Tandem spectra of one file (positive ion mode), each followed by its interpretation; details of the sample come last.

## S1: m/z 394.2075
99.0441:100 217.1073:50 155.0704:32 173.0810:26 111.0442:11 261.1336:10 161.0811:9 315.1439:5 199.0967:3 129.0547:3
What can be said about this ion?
Likely formula C17H28O9 ([M+NH4]+, ion C17H32NO9+). Confidence 0.90. Retention 6.3 min.
Assigned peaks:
315.1439 C15H23O7+ (C2H9NO2 lost)
261.1336 C12H21O6+ (C5H11NO3 lost)
217.1073 C10H17O5+ (C7H15NO4 lost)
173.0810 C8H13O4+
161.0811 C7H13O4+
155.0704 C8H11O3+
111.0442 C6H7O2+
99.0441 C5H7O2+

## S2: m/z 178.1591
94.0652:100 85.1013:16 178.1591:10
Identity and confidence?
Likely formula C12H19N ([M+H]+, ion C12H20N+). Class: Organonitrogen compounds. Confidence 0.98. Retention 6.3 min.
Assigned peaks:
178.1591 precursor
94.0652 C6H8N+ (C6H12 lost)
85.1013 C6H13+ (C6H7N lost)

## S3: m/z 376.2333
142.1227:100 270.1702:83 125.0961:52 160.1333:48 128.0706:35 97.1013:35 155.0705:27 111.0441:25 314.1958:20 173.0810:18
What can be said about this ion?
Composition C18H34NO7+; not identified further. Class: Fatty Acyls. Confidence 0.99. Retention 6.3 min.
Assigned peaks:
314.1958 C16H28NO5+ (C2H6O2 lost)
270.1702 C14H24NO4+ (C4H10O3 lost)
173.0810 C8H13O4+
160.1333 C8H18NO2+
155.0705 C8H11O3+
142.1227 C8H16NO+
128.0706 C6H10NO2+
125.0961 C8H13O+
111.0441 C6H7O2+
97.1013 C7H13+

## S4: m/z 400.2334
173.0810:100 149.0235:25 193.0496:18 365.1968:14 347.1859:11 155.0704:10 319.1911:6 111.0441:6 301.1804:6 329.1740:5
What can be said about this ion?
Likely formula C20H30O7 ([M+NH4]+, ion C20H34NO7+). Confidence 0.89. Retention 6.4 min.
Assigned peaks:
365.1968 C20H29O6+ (H2O + NH3 lost)
347.1859 C20H27O5+ (2 H2O + NH3 lost)
329.1740 C20H25O4+ (H9NO3 lost)
319.1911 C19H27O4+ (CH7NO3 lost)
301.1804 C19H25O3+ (CH9NO4 lost)
193.0496 C10H9O4+
173.0810 C8H13O4+
155.0704 C8H11O3+
149.0235 C8H5O3+
111.0441 C6H7O2+

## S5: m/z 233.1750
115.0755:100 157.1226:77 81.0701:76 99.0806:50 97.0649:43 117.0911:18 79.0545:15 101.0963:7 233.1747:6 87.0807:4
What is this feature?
Composition C12H25O4+; not identified further. Confidence 0.99. Retention 6.4 min.
Assigned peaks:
233.1747 precursor
157.1226 C9H17O2+ (C3H8O2 lost)
117.0911 C6H13O2+ (C6H12O2 lost)
115.0755 C6H11O2+ (C6H14O2 lost)
101.0963 C6H13O+ (C6H12O3 lost)
99.0806 C6H11O+ (C6H14O3 lost)
97.0649 C6H9O+ (C6H16O3 lost)
87.0807 C5H11O+ (C7H14O3 lost)
81.0701 C6H9+ (C6H16O4 lost)
79.0545 C6H7+ (C6H18O4 lost)

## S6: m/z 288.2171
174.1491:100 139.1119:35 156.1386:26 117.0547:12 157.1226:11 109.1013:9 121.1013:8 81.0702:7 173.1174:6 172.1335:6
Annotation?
Composition C15H30NO4+; not identified further. Confidence 0.99. Retention 6.4 min.
Assigned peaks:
174.1491 C9H20NO2+ (C6H10O2 lost)
173.1174 C9H17O3+ (C6H13NO lost)
172.1335 C9H18NO2+ (C6H12O2 lost)
157.1226 C9H17O2+ (C6H13NO2 lost)
156.1386 C9H18NO+ (C6H12O3 lost)
139.1119 C9H15O+ (C6H15NO3 lost)
121.1013 C9H13+ (C6H17NO4 lost)
117.0547 C5H9O3+ (C10H21NO lost)
109.1013 C8H13+ (C7H17NO4 lost)
81.0702 C6H9+

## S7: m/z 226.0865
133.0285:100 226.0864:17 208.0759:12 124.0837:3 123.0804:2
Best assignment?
Likely formula C14H11NO2 ([M+H]+, ion C14H12NO2+). Confidence 0.97. Retention 6.4 min.
Assigned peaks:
226.0864 precursor
208.0759 C14H10NO+ (H2O lost)
133.0285 C8H5O2+ (C6H7N lost)

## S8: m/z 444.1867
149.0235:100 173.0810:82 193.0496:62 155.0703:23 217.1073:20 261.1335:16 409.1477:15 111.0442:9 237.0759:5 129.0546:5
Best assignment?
Likely formula C20H26O10 ([M+NH4]+, ion C20H30NO10+). Class: Carboxylic acids and derivatives. Confidence 0.99. Retention 6.5 min.
Assigned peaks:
261.1335 C12H21O6+ (C8H9NO4 lost)
237.0759 C12H13O5+
217.1073 C10H17O5+
193.0496 C10H9O4+
173.0810 C8H13O4+
155.0703 C8H11O3+
149.0235 C8H5O3+
129.0546 C6H9O3+
111.0442 C6H7O2+
Candidates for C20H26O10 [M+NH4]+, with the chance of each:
O=C(O)CCCCC(=O)OCCOCCOCCOC(=O)c1ccccc1C(=O)O (in silico), p=14%
not listed, p=86%

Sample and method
Source given for the study: environmental samples
MS platform: Q Exactive
Study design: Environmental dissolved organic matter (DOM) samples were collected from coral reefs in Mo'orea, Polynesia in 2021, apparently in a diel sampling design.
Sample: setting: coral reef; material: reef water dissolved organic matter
Data set: Moorea2021 Diel PearlJam Recharge
Tags: Coral reefs, DOM
Accession: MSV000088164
